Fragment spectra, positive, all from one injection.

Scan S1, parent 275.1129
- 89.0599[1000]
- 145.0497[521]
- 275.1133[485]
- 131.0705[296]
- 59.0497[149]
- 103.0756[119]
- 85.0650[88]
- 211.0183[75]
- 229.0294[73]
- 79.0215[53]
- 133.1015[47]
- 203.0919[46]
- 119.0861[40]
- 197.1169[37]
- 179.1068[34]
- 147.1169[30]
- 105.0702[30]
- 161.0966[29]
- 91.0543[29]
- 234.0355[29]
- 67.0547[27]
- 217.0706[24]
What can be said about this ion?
Ion C12H19O7+, likely [M+H]+ of C12H18O7; structure open. Confidence 0.77. RT 310 s.
Chance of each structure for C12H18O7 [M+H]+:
  CC1COC(C)C(=O)OC(C)C(=O)OC(C)C(=O)O1 (in silico): 0.15
  not listed: 0.85
Assigned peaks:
  275.1133 precursor
  203.0919 C9H15O5+
  145.0497 C6H9O4+
  131.0705 C6H11O3+
  103.0756 C5H11O2+
  89.0599 C4H9O2+
  85.0650 C5H9O+
  59.0497 C3H7O+

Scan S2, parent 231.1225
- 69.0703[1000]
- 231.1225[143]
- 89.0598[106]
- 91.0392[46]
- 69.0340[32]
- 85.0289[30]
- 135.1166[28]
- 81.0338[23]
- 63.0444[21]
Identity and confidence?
Ion formula C11H19O5+; adduct and structure open. Confidence 0.99. RT 310 s.
Assigned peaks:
  231.1225 precursor
  91.0392 C3H7O3+
  89.0598 C4H9O2+
  69.0703 C5H9+

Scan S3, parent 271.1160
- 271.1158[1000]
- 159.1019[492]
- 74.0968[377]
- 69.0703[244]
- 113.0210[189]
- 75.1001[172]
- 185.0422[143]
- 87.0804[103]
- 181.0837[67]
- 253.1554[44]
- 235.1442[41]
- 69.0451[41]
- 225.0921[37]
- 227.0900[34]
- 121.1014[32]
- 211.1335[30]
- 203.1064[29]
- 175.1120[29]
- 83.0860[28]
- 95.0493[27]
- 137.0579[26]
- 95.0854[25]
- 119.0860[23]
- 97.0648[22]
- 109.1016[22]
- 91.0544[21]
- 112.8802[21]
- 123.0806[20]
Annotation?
Ion C11H20NaO6+, likely [M+Na]+ of C11H20O6; structure open. Confidence 0.96. RT 312 s.
Chance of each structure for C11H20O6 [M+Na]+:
  CC(O)C(=O)OCC(C)(C)COC(=O)C(C)O (in silico): 0.16
  5-(2-hydroxypropanoyloxy)pentyl 2-hydroxypropanoate, CC(O)C(=O)OCCCCCOC(=O)C(C)O: 0.09
  not listed: 0.75
Assigned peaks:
  271.1158 precursor
  227.0900 C9H16NaO5+
  185.0422 C6H10NaO5+
  181.0837 C8H14NaO3+
  159.1019 C8H15O3+
  137.0579 C6H10NaO2+
  123.0806 C8H11O+
  119.0860 C9H11+
  113.0210 C3H6NaO3+
  109.1016 C8H13+
  97.0648 C6H9O+
  95.0854 C7H11+
  95.0493 C6H7O+
  91.0544 C7H7+
  87.0804 C5H11O+
  83.0860 C6H11+
  69.0703 C5H9+

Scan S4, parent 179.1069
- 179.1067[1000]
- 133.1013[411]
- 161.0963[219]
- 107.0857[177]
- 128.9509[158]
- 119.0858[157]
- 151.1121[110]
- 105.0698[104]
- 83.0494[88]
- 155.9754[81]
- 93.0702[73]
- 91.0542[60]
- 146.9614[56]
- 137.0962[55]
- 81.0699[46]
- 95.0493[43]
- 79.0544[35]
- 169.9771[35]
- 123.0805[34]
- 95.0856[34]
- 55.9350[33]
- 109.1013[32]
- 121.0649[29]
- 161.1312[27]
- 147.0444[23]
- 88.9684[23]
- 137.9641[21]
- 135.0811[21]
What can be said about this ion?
Ion formula C11H15O2+; adduct and structure open. Possibly formed in the source. Confidence 1.00. RT 313 s.
Assigned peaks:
  179.1067 precursor
  161.0963 C11H13O+
  151.1121 C10H15O+
  137.0962 C9H13O+
  135.0811 C9H11O+
  123.0805 C8H11O+
  121.0649 C8H9O+
  119.0858 C9H11+
  109.1013 C8H13+
  107.0857 C8H11+
  105.0698 C8H9+
  95.0856 C7H11+
  95.0493 C6H7O+
  93.0702 C7H9+
  91.0542 C7H7+
  83.0494 C5H7O+
  81.0699 C6H9+
  79.0544 C6H7+

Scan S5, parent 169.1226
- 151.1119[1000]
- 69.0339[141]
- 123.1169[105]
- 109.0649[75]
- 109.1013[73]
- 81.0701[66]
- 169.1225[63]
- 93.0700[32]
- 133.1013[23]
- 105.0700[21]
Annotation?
Ion C10H17O2+, likely [M+H]+ of C10H16O2; structure open. Confidence 0.99. RT 314 s.
Chance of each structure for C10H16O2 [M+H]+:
  CC1=CC(=O)C(O)C(C)CC1C: 0.06
  5-(2-hydroxypropan-2-yl)-3-methylcyclohex-2-en-1-one, CC1=CC(=O)CC(C(C)(C)O)C1: 0.05
  8-Hydroxycarvotanacetone, CC1=CCC(C(C)(C)O)CC1=O: 0.04
  CC1=CC(O)C(C(C)C)CC1=O: 0.04
  not listed: 0.81
Assigned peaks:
  169.1225 precursor
  151.1119 C10H15O+
  123.1169 C9H15+
  109.1013 C8H13+
  109.0649 C7H9O+
  81.0701 C6H9+
  69.0339 C4H5O+

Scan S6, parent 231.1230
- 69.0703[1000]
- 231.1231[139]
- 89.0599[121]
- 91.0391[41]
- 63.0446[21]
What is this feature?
Ion formula C11H19O5+; adduct and structure open. Confidence 0.99. RT 315 s.
Assigned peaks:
  231.1231 precursor
  91.0391 C3H7O3+
  89.0599 C4H9O2+
  69.0703 C5H9+

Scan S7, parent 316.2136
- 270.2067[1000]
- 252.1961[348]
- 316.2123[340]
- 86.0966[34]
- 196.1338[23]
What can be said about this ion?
Ion C16H30NO5+, likely [M+H]+ of C16H29NO5; structure open. Likely class: Carboxylic acids and derivatives. Confidence 0.92. RT 316 s.
Assigned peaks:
  316.2123 precursor
  270.2067 C15H28NO3+
  252.1961 C15H26NO2+

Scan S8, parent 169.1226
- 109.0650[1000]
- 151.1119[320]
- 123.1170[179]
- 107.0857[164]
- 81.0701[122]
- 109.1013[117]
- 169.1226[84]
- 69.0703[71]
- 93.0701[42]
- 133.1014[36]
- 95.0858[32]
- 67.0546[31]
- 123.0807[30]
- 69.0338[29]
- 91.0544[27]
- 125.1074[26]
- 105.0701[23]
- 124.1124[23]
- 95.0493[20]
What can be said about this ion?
Ion formula C10H17O2+; adduct and structure open. Confidence 1.00. RT 320 s.
Assigned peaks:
  169.1226 precursor
  151.1119 C10H15O+
  123.1170 C9H15+
  109.1013 C8H13+
  109.0650 C7H9O+
  107.0857 C8H11+
  93.0701 C7H9+
  81.0701 C6H9+
  69.0703 C5H9+

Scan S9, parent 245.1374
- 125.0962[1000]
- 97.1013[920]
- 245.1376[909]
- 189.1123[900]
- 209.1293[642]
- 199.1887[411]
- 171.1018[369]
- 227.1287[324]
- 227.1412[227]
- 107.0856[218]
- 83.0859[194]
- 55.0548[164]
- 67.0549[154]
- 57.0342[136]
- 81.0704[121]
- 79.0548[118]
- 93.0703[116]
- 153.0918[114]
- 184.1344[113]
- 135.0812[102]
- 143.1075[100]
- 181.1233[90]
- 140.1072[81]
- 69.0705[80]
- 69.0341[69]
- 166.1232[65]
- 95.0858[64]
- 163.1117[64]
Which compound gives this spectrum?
Ion formula C12H21O5+; adduct and structure open. Confidence 1.00. RT 320 s.
Assigned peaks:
  245.1376 precursor
  227.1287 C12H19O4+
  189.1123 C9H17O4+
  181.1233 C11H17O2+
  171.1018 C9H15O3+
  163.1117 C11H15O+
  153.0918 C9H13O2+
  143.1075 C8H15O2+
  135.0812 C9H11O+
  125.0962 C8H13O+
  107.0856 C8H11+
  97.1013 C7H13+
  95.0858 C7H11+
  93.0703 C7H9+
  83.0859 C6H11+
  81.0704 C6H9+
  79.0548 C6H7+
  69.0705 C5H9+
  69.0341 C4H5O+
  67.0549 C5H7+
  57.0342 C3H5O+
  55.0548 C4H7+

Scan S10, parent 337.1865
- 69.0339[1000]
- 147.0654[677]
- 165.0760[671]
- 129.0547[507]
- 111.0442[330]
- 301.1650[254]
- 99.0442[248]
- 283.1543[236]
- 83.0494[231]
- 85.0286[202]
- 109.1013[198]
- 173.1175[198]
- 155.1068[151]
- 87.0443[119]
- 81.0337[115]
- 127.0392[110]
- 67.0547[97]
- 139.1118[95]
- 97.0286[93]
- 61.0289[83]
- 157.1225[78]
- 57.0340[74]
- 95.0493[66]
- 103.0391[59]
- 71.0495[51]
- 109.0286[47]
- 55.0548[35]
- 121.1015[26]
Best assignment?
Tentative composition C15H29O8+. Confidence 0.58. RT 321 s.
Assigned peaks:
  301.1650 C15H25O6+
  283.1543 C15H23O5+
  173.1175 C9H17O3+
  165.0760 C6H13O5+
  157.1225 C9H17O2+
  155.1068 C9H15O2+
  147.0654 C6H11O4+
  139.1118 C9H15O+
  129.0547 C6H9O3+
  127.0392 C6H7O3+
  111.0442 C6H7O2+
  109.1013 C8H13+
  109.0286 C6H5O2+
  103.0391 C4H7O3+
  99.0442 C5H7O2+
  97.0286 C5H5O2+
  95.0493 C6H7O+
  87.0443 C4H7O2+
  85.0286 C4H5O2+
  83.0494 C5H7O+
  81.0337 C5H5O+
  71.0495 C4H7O+
  69.0339 C4H5O+
  67.0547 C5H7+
  61.0289 C2H5O2+
  57.0340 C3H5O+

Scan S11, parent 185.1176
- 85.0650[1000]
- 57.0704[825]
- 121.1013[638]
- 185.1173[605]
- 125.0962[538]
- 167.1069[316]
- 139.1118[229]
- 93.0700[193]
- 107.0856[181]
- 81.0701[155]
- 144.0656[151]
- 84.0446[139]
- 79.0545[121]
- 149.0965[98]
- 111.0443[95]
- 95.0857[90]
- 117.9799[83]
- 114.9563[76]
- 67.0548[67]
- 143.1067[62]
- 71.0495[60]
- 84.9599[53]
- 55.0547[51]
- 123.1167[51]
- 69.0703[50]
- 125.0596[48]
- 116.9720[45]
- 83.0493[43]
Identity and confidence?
Ion formula C10H17O3+; adduct and structure open. Confidence 0.99. RT 324 s.
Assigned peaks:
  185.1173 precursor
  167.1069 C10H15O2+
  149.0965 C10H13O+
  143.1067 C8H15O2+
  139.1118 C9H15O+
  125.0962 C8H13O+
  125.0596 C7H9O2+
  123.1167 C9H15+
  111.0443 C6H7O2+
  107.0856 C8H11+
  95.0857 C7H11+
  93.0700 C7H9+
  85.0650 C5H9O+
  83.0493 C5H7O+
  81.0701 C6H9+
  79.0545 C6H7+
  71.0495 C4H7O+
  69.0703 C5H9+
  67.0548 C5H7+
  57.0704 C4H9+
  55.0547 C4H7+

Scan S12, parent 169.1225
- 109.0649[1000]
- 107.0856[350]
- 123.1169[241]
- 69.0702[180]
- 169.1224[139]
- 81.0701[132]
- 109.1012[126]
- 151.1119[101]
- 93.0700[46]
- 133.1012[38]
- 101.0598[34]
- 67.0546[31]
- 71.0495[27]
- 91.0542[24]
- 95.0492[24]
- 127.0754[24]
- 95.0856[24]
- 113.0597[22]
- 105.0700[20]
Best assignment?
Ion formula C10H17O2+; adduct and structure open. Confidence 1.00. RT 325 s.
Assigned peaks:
  169.1224 precursor
  151.1119 C10H15O+
  123.1169 C9H15+
  109.1012 C8H13+
  109.0649 C7H9O+
  107.0856 C8H11+
  93.0700 C7H9+
  81.0701 C6H9+
  69.0702 C5H9+

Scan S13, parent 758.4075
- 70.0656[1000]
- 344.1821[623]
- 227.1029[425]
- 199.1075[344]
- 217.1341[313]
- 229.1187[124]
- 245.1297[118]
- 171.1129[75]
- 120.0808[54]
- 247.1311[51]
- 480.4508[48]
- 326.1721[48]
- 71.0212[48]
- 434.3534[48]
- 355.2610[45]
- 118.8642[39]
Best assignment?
Ion C37H56N7O10+, likely [M+H]+ of C37H55N7O10; structure open. Confidence 0.98. RT 325 s.
Chance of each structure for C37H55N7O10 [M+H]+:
  CC(NC(=O)C(N)C(C)C)C(=O)N1CCCC1C(=O)NC(Cc1ccccc1)C(=O)N1CCCC1C(=O)NC(CCC(=O)O)C(=O)NC(C(=O)O)C(C)C (in silico): 0.19
  not listed: 0.81
Assigned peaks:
  434.3534 C29H44N3+
  355.2610 C20H31N6+
  247.1311 C11H15N6O+
  245.1297 C14H17N2O2+
  229.1187 C10H17N2O4+
  227.1029 C10H15N2O4+
  217.1341 C13H17N2O+
  199.1075 C9H15N2O3+
  171.1129 C8H15N2O2+
  120.0808 C8H10N+
  70.0656 C4H8N+

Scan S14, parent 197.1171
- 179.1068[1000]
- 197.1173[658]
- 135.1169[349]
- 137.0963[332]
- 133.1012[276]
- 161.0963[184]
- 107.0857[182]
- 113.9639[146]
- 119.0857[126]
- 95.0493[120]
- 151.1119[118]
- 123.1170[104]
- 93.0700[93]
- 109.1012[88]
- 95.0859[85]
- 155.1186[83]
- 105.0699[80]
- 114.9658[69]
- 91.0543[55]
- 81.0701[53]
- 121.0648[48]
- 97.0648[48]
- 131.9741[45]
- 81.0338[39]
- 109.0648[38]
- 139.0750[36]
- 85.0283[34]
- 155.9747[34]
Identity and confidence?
[M+H]+ of C11H16O3. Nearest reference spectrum Loliolide, CC1(C)CC(O)CC2(C)OC(=O)C=C12; the fit is partial, so an isomer is as likely. Class: Organoheterocyclic compounds / Benzofurans. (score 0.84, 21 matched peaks). RT 325 s.
Assigned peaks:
  197.1173 precursor
  179.1068 C11H15O2+
  161.0963 C11H13O+
  151.1119 C10H15O+
  137.0963 C9H13O+
  123.1170 C9H15+
  121.0648 C8H9O+
  119.0857 C9H11+
  109.1012 C8H13+
  109.0648 C7H9O+
  107.0857 C8H11+
  105.0699 C8H9+
  95.0859 C7H11+
  95.0493 C6H7O+
  93.0700 C7H9+
  91.0543 C7H7+
  81.0701 C6H9+

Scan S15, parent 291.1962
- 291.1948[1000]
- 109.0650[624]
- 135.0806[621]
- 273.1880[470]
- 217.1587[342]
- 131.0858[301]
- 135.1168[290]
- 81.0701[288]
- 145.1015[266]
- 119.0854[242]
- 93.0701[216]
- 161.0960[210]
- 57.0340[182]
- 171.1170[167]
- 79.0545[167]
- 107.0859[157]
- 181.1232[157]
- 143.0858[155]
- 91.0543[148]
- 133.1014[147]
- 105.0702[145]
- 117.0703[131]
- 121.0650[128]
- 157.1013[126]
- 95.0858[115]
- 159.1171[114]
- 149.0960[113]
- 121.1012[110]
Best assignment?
Ion formula C18H27O3+; adduct and structure open. Confidence 1.00. RT 327 s.
Assigned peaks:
  291.1948 precursor
  217.1587 C15H21O+
  181.1232 C11H17O2+
  171.1170 C13H15+
  161.0960 C11H13O+
  159.1171 C12H15+
  157.1013 C12H13+
  149.0960 C10H13O+
  145.1015 C11H13+
  143.0858 C11H11+
  135.0806 C9H11O+
  131.0858 C10H11+
  121.0650 C8H9O+
  119.0854 C9H11+
  117.0703 C9H9+
  109.0650 C7H9O+
  107.0859 C8H11+
  105.0702 C8H9+
  95.0858 C7H11+
  93.0701 C7H9+
  91.0543 C7H7+
  81.0701 C6H9+
  79.0545 C6H7+
  57.0340 C3H5O+

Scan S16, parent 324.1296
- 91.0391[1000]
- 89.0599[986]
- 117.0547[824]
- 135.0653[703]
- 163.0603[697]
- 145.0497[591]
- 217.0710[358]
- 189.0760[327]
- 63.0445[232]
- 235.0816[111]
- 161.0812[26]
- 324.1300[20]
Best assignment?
Ion formula C12H22NO9+; adduct and structure open. Confidence 0.99. RT 328 s.
Assigned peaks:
  324.1300 precursor
  235.0816 C9H15O7+
  217.0710 C9H13O6+
  189.0760 C8H13O5+
  163.0603 C6H11O5+
  145.0497 C6H9O4+
  135.0653 C5H11O4+
  117.0547 C5H9O3+
  91.0391 C3H7O3+
  89.0599 C4H9O2+
  63.0445 C2H7O2+

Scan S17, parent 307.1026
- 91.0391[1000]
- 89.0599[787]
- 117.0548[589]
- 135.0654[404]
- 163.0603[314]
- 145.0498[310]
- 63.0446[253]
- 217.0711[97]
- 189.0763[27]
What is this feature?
Ion formula C12H19O9+; adduct and structure open. Likely class: Carboxylic acids and derivatives. Confidence 0.95. RT 331 s.
Assigned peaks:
  217.0711 C9H13O6+
  163.0603 C6H11O5+
  145.0498 C6H9O4+
  135.0654 C5H11O4+
  117.0548 C5H9O3+
  91.0391 C3H7O3+
  89.0599 C4H9O2+
  63.0446 C2H7O2+

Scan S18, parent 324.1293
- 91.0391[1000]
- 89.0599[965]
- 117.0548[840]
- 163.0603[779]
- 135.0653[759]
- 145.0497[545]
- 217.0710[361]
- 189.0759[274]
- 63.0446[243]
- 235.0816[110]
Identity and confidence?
Ion formula C12H22NO9+; adduct and structure open. Likely class: Carboxylic acids and derivatives. Confidence 0.99. RT 334 s.
Assigned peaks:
  235.0816 C9H15O7+
  217.0710 C9H13O6+
  189.0759 C8H13O5+
  163.0603 C6H11O5+
  145.0497 C6H9O4+
  135.0653 C5H11O4+
  117.0548 C5H9O3+
  91.0391 C3H7O3+
  89.0599 C4H9O2+
  63.0446 C2H7O2+

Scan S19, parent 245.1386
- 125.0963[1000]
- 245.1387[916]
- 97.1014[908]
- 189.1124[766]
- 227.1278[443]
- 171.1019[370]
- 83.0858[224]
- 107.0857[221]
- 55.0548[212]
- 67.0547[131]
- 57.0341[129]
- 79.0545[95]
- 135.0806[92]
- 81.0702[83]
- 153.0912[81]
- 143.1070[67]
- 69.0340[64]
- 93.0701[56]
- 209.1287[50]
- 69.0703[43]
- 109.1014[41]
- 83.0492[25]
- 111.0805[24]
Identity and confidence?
Ion formula C12H21O5+; adduct and structure open. Confidence 1.00. RT 334 s.
Assigned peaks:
  245.1387 precursor
  227.1278 C12H19O4+
  189.1124 C9H17O4+
  171.1019 C9H15O3+
  153.0912 C9H13O2+
  143.1070 C8H15O2+
  135.0806 C9H11O+
  125.0963 C8H13O+
  109.1014 C8H13+
  107.0857 C8H11+
  97.1014 C7H13+
  93.0701 C7H9+
  83.0858 C6H11+
  81.0702 C6H9+
  79.0545 C6H7+
  69.0703 C5H9+
  69.0340 C4H5O+
  67.0547 C5H7+
  57.0341 C3H5O+
  55.0548 C4H7+

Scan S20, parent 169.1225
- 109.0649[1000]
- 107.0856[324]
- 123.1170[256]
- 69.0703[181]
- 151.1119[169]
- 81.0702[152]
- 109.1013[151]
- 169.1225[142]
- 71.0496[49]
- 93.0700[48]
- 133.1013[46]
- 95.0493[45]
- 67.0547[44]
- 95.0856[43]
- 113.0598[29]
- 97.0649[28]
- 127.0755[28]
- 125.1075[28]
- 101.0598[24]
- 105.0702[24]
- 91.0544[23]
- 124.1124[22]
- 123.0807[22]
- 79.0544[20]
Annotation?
Ion formula C10H17O2+; adduct and structure open. Confidence 1.00. RT 335 s.
Assigned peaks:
  169.1225 precursor
  151.1119 C10H15O+
  123.1170 C9H15+
  109.1013 C8H13+
  109.0649 C7H9O+
  107.0856 C8H11+
  95.0856 C7H11+
  95.0493 C6H7O+
  93.0700 C7H9+
  81.0702 C6H9+
  71.0496 C4H7O+
  69.0703 C5H9+
  67.0547 C5H7+

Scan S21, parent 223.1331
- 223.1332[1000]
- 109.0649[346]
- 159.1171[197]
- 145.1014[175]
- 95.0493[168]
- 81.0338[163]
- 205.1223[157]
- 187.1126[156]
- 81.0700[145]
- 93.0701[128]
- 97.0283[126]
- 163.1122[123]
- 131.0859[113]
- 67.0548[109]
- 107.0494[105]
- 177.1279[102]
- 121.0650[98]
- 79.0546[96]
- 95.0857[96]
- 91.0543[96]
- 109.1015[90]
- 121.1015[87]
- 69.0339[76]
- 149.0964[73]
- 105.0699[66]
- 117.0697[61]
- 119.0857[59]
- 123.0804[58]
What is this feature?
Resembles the [M+H]+ spectrum of Rupestonic acid (C=C(C(=O)O)C1CCC(C)C2CC(=O)C(C)=C2C1, m/z 249.1485); the precursor differs by -C2H2. 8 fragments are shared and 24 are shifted. Formula C13H18O3, [M+H]+. Treat the relationship as a lead only. RT 339 s.
Assigned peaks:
  223.1332 precursor
  205.1223 C13H17O2+
  187.1126 C13H15O+
  177.1279 C12H17O+
  163.1122 C11H15O+
  159.1171 C12H15+
  149.0964 C10H13O+
  145.1014 C11H13+
  131.0859 C10H11+
  123.0804 C8H11O+
  121.0650 C8H9O+
  119.0857 C9H11+
  117.0697 C9H9+
  109.0649 C7H9O+
  105.0699 C8H9+
  97.0283 C5H5O2+
  95.0857 C7H11+
  95.0493 C6H7O+
  93.0701 C7H9+
  91.0543 C7H7+
  81.0700 C6H9+
  79.0546 C6H7+
  69.0339 C4H5O+
  67.0548 C5H7+

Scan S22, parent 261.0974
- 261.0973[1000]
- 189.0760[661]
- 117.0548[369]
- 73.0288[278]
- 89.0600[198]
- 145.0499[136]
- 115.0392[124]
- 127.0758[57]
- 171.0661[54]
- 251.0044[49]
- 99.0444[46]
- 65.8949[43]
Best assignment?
Tentative composition C11H17O7+. Confidence 0.90. RT 339 s.
Assigned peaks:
  261.0973 precursor
  189.0760 C8H13O5+
  171.0661 C8H11O4+
  145.0499 C6H9O4+
  127.0758 C7H11O2+
  117.0548 C5H9O3+
  115.0392 C5H7O3+
  99.0444 C5H7O2+
  89.0600 C4H9O2+
  73.0288 C3H5O2+

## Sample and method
Mass spectrometer: Q Exactive
Study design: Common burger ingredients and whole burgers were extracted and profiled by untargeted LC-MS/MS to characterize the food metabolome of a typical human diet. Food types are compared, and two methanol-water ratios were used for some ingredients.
Sample: extract: methanol-water 1:1; method: reverse phase C18, positive ESI, Q Exactive; material: Pickles
Dataset: Burger ingredients common human diet
Keywords: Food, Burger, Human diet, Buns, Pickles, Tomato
